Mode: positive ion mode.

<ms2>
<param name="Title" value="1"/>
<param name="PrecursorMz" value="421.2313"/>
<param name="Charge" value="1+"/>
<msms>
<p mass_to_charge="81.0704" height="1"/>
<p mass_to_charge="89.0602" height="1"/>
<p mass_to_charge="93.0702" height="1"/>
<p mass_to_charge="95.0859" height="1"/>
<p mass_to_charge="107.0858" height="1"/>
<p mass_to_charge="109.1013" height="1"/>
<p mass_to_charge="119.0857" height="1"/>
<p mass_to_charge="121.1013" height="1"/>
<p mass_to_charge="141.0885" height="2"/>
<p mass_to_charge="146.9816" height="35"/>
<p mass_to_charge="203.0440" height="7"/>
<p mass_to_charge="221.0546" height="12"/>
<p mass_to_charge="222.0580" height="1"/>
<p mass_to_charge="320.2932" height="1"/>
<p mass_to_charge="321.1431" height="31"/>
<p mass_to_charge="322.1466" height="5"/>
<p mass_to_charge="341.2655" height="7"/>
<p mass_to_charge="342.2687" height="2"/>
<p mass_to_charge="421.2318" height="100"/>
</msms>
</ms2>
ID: Ion formula C18H39NaO7P+; adduct and structure open. Likely class: Organic phosphoric acids and derivatives. It comes off at 5.3 min.
Annotated peaks: 421.2318 = C18H39NaO7P+ precursor | 341.2655 = C18H38NaO4+ | 321.1431 = C12H27NaO6P+ | 221.0546 = C6H15NaO5P+ | 203.0440 = C6H13NaO4P+ | 146.9816 = C2H5NaO4P+ | 141.0885 = C6H14NaO2+ | 109.1013 = C8H13+ | 95.0859 = C7H11+

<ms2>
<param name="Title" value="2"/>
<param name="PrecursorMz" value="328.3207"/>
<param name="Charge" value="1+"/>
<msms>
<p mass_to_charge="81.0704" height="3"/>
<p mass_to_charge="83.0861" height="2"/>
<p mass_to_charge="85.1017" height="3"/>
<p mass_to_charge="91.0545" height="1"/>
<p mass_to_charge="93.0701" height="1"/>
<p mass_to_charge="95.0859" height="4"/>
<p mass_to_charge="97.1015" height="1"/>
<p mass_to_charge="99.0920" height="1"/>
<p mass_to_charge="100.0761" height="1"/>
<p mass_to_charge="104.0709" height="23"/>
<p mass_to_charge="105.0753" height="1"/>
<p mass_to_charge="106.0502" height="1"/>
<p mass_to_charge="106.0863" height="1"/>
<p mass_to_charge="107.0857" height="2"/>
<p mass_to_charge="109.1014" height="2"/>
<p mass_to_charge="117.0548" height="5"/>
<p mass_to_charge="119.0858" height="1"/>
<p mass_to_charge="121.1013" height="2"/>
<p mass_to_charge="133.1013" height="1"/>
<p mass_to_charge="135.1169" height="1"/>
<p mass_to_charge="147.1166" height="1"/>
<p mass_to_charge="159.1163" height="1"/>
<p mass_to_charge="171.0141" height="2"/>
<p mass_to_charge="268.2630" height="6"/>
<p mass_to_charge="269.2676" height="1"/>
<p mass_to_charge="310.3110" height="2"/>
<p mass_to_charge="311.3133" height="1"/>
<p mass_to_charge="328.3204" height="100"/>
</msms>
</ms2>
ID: C20H42NO2+; most likely C20H41NO2 as [M+H]+. No structure assigned. It comes off at 5.4 min.
Annotated peaks: 328.3204 = C20H42NO2+ precursor | 310.3110 = C20H40NO+ | 268.2630 = C17H34NO+ | 147.1166 = C11H15+ | 135.1169 = C10H15+ | 133.1013 = C10H13+ | 121.1013 = C9H13+ | 119.0858 = C9H11+ | 109.1014 = C8H13+ | 107.0857 = C8H11+ | 106.0863 = C4H12NO2+ | 104.0709 = C4H10NO2+ | 100.0761 = C5H10NO+ | 97.1015 = C7H13+ | 95.0859 = C7H11+ | 93.0701 = C7H9+ | 85.1017 = C6H13+ | 83.0861 = C6H11+ | 81.0704 = C6H9+

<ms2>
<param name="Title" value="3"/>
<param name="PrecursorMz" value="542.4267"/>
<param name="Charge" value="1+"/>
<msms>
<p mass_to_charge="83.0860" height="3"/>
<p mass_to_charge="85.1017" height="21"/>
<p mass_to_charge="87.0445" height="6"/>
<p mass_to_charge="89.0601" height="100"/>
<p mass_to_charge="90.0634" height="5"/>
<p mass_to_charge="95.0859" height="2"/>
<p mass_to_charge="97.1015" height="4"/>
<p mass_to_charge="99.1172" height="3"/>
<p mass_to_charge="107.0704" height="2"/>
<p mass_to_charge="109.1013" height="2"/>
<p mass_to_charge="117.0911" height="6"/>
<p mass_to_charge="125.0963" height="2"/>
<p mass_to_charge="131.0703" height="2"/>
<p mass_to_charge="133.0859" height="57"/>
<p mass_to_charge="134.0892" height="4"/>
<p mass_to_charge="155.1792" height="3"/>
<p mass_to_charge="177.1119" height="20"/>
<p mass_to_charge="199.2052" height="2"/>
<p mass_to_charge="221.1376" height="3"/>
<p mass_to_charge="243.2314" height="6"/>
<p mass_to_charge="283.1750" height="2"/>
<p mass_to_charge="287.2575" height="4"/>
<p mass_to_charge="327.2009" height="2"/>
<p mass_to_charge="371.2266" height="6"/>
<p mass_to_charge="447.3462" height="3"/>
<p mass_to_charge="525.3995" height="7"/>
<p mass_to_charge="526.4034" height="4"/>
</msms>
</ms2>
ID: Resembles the [M+NH4]+ spectrum of Polidocanol (CCCCCCCCCCCCOCCOCCOCCOCCOCCOCCOCCOCCOCCO, m/z 600.4681); the precursor differs by -C3H6O. Likely C27H56O9, observed as [M+NH4]+. Treat the relationship as a lead only. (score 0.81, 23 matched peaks). It comes off at 5.4 min.
Annotated peaks: 525.3995 = C27H57O9+ | 371.2266 = C16H35O9+ | 327.2009 = C14H31O8+ | 283.1750 = C12H27O7+ | 243.2314 = C15H31O2+ | 221.1376 = C10H21O5+ | 199.2052 = C13H27O+ | 177.1119 = C8H17O4+ | 155.1792 = C11H23+ | 133.0859 = C6H13O3+ | 131.0703 = C6H11O3+ | 117.0911 = C6H13O2+ | 107.0704 = C4H11O3+ | 99.1172 = C7H15+ | 97.1015 = C7H13+ | 89.0601 = C4H9O2+ | 87.0445 = C4H7O2+ | 85.1017 = C6H13+ | 83.0860 = C6H11+

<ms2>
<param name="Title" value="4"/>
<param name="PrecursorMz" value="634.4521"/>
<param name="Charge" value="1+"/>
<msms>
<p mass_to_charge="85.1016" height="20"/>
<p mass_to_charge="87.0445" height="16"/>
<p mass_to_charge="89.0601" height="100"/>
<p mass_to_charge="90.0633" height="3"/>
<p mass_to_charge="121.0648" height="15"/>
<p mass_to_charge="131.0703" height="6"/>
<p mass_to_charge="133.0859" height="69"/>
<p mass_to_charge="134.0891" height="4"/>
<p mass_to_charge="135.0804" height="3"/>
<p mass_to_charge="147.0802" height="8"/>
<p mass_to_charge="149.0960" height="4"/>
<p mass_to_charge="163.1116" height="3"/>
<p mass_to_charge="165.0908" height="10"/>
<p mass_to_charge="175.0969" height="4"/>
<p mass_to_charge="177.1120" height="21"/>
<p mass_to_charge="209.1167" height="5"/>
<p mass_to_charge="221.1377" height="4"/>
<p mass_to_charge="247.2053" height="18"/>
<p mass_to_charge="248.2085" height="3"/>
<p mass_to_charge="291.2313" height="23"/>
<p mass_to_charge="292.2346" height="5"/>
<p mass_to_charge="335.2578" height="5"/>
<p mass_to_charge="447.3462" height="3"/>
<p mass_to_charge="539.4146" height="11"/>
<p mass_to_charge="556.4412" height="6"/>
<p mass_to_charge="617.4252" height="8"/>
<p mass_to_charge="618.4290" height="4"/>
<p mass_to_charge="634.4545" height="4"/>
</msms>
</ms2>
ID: Neutral formula C33H60O10 ([M+NH4]+); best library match Nonoxynol-9, SMILES CCCCCCCCCc1ccc(OCCOCCOCCOCCOCCOCCOCCOCCOCCO)cc1. (Benzenoids > Phenol ethers). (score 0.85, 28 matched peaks). It comes off at 5.4 min.
Annotated peaks: 634.4545 = C33H64NO10+ precursor | 617.4252 = C33H61O10+ | 335.2578 = C21H35O3+ | 291.2313 = C19H31O2+ | 247.2053 = C17H27O+ | 221.1377 = C10H21O5+ | 209.1167 = C12H17O3+ | 177.1120 = C8H17O4+ | 175.0969 = C8H15O4+ | 165.0908 = C10H13O2+ | 163.1116 = C11H15O+ | 149.0960 = C10H13O+ | 147.0802 = C10H11O+ | 135.0804 = C9H11O+ | 133.0859 = C6H13O3+ | 131.0703 = C6H11O3+ | 121.0648 = C8H9O+ | 89.0601 = C4H9O2+ | 87.0445 = C4H7O2+ | 85.1016 = C6H13+

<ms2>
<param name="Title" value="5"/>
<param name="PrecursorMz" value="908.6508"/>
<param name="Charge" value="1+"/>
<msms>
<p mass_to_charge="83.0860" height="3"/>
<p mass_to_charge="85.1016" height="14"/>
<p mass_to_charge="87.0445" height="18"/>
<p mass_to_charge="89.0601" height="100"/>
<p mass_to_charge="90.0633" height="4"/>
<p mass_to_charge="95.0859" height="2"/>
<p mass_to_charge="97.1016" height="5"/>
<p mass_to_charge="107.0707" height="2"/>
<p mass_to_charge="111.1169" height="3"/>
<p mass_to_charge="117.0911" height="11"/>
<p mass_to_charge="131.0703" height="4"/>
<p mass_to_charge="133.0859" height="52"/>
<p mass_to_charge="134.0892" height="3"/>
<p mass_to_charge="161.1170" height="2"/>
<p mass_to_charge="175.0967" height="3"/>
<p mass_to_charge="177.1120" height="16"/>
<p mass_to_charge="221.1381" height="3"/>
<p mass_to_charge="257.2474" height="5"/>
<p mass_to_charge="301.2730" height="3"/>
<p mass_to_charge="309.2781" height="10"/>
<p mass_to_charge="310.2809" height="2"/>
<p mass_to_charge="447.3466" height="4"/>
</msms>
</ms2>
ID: C44H94NO17+; most likely C44H90O17 as [M+NH4]+. No structure assigned. Likely class: Organooxygen compounds. It comes off at 5.4 min.
Annotated peaks: 309.2781 = C20H37O2+ | 257.2474 = C16H33O2+ | 177.1120 = C8H17O4+ | 133.0859 = C6H13O3+ | 131.0703 = C6H11O3+ | 117.0911 = C6H13O2+ | 97.1016 = C7H13+ | 89.0601 = C4H9O2+ | 87.0445 = C4H7O2+ | 85.1016 = C6H13+
Possible structures for C44H90O17 [M+NH4]+ (probability): CCCCCCCCCCCCOCCOCCOCCOCCOCCOCCOCCOCCOCCOCCOCCOCCOCCOCCOCCOCCO (30%) | something else (70%)

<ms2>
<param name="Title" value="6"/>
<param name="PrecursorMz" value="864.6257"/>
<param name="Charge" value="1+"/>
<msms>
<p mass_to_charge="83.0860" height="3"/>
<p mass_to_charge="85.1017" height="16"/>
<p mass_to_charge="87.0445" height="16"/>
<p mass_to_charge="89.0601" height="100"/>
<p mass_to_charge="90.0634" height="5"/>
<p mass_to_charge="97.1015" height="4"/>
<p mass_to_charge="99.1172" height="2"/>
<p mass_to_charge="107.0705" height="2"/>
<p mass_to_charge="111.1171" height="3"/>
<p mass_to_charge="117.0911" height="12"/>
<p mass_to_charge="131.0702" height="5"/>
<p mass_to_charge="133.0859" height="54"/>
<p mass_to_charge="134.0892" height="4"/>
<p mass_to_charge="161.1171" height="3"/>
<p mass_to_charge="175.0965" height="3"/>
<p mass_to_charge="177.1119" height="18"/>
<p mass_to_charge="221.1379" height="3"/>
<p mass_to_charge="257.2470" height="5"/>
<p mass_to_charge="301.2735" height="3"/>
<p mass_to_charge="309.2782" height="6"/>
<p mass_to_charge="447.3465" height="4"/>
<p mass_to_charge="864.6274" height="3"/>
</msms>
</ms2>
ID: C42H90NO16+; most likely C42H86O16 as [M+NH4]+. No structure assigned. Likely class: Organooxygen compounds. It comes off at 5.5 min.
Annotated peaks: 864.6274 = C42H90NO16+ precursor | 309.2782 = C20H37O2+ | 257.2470 = C16H33O2+ | 177.1119 = C8H17O4+ | 133.0859 = C6H13O3+ | 131.0702 = C6H11O3+ | 117.0911 = C6H13O2+ | 97.1015 = C7H13+ | 89.0601 = C4H9O2+ | 87.0445 = C4H7O2+ | 85.1017 = C6H13+
Possible structures for C42H86O16 [M+NH4]+ (probability): CCCCCCCCCCCCOCCOCCOCCOCCOCCOCCOCCOCCOCCOCCOCCOCCOCCOCCOCCO (30%) | something else (70%)

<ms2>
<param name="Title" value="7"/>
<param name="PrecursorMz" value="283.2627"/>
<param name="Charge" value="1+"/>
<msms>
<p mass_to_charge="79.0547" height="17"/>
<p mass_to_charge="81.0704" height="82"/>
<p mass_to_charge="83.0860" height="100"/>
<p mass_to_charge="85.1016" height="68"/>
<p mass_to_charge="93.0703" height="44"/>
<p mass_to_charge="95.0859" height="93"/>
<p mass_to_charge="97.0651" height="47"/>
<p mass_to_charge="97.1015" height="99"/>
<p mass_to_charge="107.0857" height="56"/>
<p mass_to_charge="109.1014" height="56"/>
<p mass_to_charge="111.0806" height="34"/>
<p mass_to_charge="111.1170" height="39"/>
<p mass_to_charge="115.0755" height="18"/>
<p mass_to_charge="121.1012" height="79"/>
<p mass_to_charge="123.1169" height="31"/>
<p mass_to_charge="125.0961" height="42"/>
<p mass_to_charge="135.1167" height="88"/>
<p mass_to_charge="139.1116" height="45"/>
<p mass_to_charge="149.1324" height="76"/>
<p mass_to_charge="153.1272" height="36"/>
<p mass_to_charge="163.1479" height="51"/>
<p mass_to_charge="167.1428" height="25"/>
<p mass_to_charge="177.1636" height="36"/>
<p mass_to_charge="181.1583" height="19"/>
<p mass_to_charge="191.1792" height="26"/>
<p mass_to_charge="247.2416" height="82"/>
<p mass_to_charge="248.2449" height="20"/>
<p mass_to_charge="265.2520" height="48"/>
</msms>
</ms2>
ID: Ion formula C18H35O2+; adduct and structure open. Possibly formed in the source. It comes off at 5.5 min.
Annotated peaks: 265.2520 = C18H33O+ | 247.2416 = C18H31+ | 181.1583 = C12H21O+ | 167.1428 = C11H19O+ | 153.1272 = C10H17O+ | 149.1324 = C11H17+ | 139.1116 = C9H15O+ | 135.1167 = C10H15+ | 125.0961 = C8H13O+ | 123.1169 = C9H15+ | 121.1012 = C9H13+ | 115.0755 = C6H11O2+ | 111.1170 = C8H15+ | 111.0806 = C7H11O+ | 109.1014 = C8H13+ | 107.0857 = C8H11+ | 97.1015 = C7H13+ | 97.0651 = C6H9O+ | 95.0859 = C7H11+ | 93.0703 = C7H9+ | 85.1016 = C6H13+ | 83.0860 = C6H11+ | 81.0704 = C6H9+ | 79.0547 = C6H7+

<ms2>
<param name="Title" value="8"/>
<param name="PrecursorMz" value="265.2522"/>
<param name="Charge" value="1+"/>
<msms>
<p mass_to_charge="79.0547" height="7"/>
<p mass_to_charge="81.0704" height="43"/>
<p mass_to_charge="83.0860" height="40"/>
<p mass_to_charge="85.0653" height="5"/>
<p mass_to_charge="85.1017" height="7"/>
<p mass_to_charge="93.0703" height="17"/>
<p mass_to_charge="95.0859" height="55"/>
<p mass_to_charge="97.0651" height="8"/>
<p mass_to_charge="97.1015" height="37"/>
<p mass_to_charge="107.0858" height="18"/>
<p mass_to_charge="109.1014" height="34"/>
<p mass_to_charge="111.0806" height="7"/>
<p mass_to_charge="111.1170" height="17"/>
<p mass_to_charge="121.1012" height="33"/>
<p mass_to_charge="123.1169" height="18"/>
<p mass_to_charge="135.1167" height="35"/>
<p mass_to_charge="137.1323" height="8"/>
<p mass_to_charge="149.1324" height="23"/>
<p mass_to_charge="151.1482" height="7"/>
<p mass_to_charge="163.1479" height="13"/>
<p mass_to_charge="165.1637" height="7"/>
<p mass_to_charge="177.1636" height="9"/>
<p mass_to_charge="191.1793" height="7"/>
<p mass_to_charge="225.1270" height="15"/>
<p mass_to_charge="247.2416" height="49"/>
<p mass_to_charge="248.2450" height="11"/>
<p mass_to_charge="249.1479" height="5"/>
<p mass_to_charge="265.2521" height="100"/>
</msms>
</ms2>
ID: Ion formula C18H33O+; adduct and structure open. It comes off at 5.5 min.
Annotated peaks: 265.2521 = C18H33O+ precursor | 247.2416 = C18H31+ | 191.1793 = C14H23+ | 177.1636 = C13H21+ | 165.1637 = C12H21+ | 163.1479 = C12H19+ | 151.1482 = C11H19+ | 149.1324 = C11H17+ | 137.1323 = C10H17+ | 135.1167 = C10H15+ | 123.1169 = C9H15+ | 121.1012 = C9H13+ | 111.1170 = C8H15+ | 111.0806 = C7H11O+ | 109.1014 = C8H13+ | 107.0858 = C8H11+ | 97.1015 = C7H13+ | 97.0651 = C6H9O+ | 95.0859 = C7H11+ | 93.0703 = C7H9+ | 85.1017 = C6H13+ | 85.0653 = C5H9O+ | 83.0860 = C6H11+ | 81.0704 = C6H9+ | 79.0547 = C6H7+

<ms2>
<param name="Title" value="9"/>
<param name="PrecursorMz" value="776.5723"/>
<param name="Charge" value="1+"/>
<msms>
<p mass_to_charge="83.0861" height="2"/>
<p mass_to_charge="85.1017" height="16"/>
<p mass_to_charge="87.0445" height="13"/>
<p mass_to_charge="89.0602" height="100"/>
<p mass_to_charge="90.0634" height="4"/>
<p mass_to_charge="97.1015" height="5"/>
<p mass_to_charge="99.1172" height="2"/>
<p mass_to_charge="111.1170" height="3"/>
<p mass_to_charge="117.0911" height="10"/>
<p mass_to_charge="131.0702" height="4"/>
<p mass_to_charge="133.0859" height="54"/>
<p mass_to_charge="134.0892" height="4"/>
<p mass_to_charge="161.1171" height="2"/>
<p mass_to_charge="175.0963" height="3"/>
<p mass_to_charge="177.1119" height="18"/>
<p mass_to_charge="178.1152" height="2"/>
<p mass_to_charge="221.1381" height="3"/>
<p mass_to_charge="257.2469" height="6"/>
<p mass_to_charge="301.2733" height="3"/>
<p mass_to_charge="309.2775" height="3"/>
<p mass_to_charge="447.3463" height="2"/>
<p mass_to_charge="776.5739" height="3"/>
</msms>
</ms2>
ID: C38H82NO14+; most likely C38H78O14 as [M+NH4]+. No structure assigned. Likely class: Organooxygen compounds. It comes off at 5.5 min.
Annotated peaks: 776.5739 = C38H82NO14+ precursor | 257.2469 = C16H33O2+ | 177.1119 = C8H17O4+ | 133.0859 = C6H13O3+ | 117.0911 = C6H13O2+ | 97.1015 = C7H13+ | 89.0602 = C4H9O2+ | 87.0445 = C4H7O2+ | 85.1017 = C6H13+
Possible structures for C38H78O14 [M+NH4]+ (probability): CCCCCCCCCCCCOCCOCCOCCOCCOCCOCCOCCOCCOCCOCCOCCOCCOCCO (30%) | something else (70%)

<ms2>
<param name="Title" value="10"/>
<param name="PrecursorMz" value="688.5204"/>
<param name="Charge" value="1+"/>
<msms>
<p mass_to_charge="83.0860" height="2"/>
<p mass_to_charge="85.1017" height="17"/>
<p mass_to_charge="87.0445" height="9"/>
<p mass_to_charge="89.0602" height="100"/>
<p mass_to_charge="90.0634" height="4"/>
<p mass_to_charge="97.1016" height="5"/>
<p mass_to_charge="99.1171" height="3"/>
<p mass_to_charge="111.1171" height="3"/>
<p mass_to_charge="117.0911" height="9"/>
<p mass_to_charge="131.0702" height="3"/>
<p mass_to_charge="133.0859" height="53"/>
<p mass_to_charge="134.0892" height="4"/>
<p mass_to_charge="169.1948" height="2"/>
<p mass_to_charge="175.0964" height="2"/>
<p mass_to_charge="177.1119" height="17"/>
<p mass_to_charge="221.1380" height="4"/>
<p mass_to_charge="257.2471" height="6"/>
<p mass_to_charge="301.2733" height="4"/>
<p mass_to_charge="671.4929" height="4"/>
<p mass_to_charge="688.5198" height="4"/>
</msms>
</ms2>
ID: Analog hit: Polidocanol | CCCCCCCCCCCCOCCOCCOCCOCCOCCOCCOCCOCCOCCO | [M+NH4]+ | delta +88.0524 | +C4H8O2. Likely C34H70O12, observed as [M+NH4]+. The formula is firmer than the structure. It comes off at 5.5 min.
Annotated peaks: 688.5198 = C34H74NO12+ precursor | 671.4929 = C34H71O12+ | 301.2733 = C18H37O3+ | 257.2471 = C16H33O2+ | 221.1380 = C10H21O5+ | 177.1119 = C8H17O4+ | 175.0964 = C8H15O4+ | 169.1948 = C12H25+ | 133.0859 = C6H13O3+ | 131.0702 = C6H11O3+ | 117.0911 = C6H13O2+ | 111.1171 = C8H15+ | 99.1171 = C7H15+ | 97.1016 = C7H13+ | 89.0602 = C4H9O2+ | 87.0445 = C4H7O2+ | 85.1017 = C6H13+ | 83.0860 = C6H11+

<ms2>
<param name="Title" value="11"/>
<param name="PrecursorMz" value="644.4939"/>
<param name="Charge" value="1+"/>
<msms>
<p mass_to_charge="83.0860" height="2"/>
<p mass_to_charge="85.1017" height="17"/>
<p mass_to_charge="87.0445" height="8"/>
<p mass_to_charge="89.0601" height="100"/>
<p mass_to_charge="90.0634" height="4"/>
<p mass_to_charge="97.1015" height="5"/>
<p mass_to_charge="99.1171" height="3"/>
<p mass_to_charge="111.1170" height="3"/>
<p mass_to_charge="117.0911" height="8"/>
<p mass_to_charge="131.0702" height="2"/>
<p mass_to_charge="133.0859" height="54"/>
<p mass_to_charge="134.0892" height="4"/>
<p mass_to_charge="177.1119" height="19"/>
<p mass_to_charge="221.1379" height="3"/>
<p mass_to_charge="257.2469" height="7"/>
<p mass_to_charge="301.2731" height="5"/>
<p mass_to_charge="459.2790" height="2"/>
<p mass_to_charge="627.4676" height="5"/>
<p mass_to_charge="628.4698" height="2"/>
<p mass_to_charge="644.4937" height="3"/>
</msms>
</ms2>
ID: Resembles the [M+NH4]+ spectrum of Polidocanol (CCCCCCCCCCCCOCCOCCOCCOCCOCCOCCOCCOCCOCCO, m/z 600.4681); the precursor differs by +C2H4O. Likely C32H66O11, observed as [M+NH4]+. Treat the relationship as a lead only. It comes off at 5.5 min.
Annotated peaks: 644.4937 = C32H70NO11+ precursor | 627.4676 = C32H67O11+ | 459.2790 = C20H43O11+ | 301.2731 = C18H37O3+ | 257.2469 = C16H33O2+ | 221.1379 = C10H21O5+ | 177.1119 = C8H17O4+ | 133.0859 = C6H13O3+ | 131.0702 = C6H11O3+ | 117.0911 = C6H13O2+ | 111.1170 = C8H15+ | 99.1171 = C7H15+ | 97.1015 = C7H13+ | 89.0601 = C4H9O2+ | 87.0445 = C4H7O2+ | 85.1017 = C6H13+ | 83.0860 = C6H11+

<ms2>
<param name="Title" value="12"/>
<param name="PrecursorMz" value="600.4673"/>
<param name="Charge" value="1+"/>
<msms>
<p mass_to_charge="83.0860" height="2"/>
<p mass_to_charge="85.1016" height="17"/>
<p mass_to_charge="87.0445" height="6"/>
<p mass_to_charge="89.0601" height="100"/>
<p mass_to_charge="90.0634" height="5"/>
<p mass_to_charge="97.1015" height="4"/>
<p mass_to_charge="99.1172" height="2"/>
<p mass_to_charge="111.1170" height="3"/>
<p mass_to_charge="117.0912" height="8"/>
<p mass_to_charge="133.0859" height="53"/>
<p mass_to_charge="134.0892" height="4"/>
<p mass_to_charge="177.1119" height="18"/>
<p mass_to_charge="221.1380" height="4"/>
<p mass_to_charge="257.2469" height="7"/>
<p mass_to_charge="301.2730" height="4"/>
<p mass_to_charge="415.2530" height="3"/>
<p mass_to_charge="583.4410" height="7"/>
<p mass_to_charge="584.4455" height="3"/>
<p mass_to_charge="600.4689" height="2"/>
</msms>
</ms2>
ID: C30H66NO10+; most likely C30H62O10 as [M+NH4]+. No structure assigned. Likely class: Organooxygen compounds. It comes off at 5.5 min.
Annotated peaks: 600.4689 = C30H66NO10+ precursor | 583.4410 = C30H63O10+ | 257.2469 = C16H33O2+ | 177.1119 = C8H17O4+ | 133.0859 = C6H13O3+ | 117.0912 = C6H13O2+ | 97.1015 = C7H13+ | 89.0601 = C4H9O2+ | 87.0445 = C4H7O2+ | 85.1016 = C6H13+
Possible structures for C30H62O10 [M+NH4]+ (probability): CCCCCCCCCCOCC(C)OCC(C)OCCOCCOCCOCCOCCOCCOCCO (51%) | Polidocanol, CCCCCCCCCCCCOCCOCCOCCOCCOCCOCCOCCOCCOCCO (3%) | something else (46%)

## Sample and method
Listed for the study as a whole: Homo sapiens, environmental samples
Acquired on: Orbitrap (Q-Exactive)
Preparation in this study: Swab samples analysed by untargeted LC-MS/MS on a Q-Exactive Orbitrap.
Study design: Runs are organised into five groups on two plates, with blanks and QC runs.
Material: swab
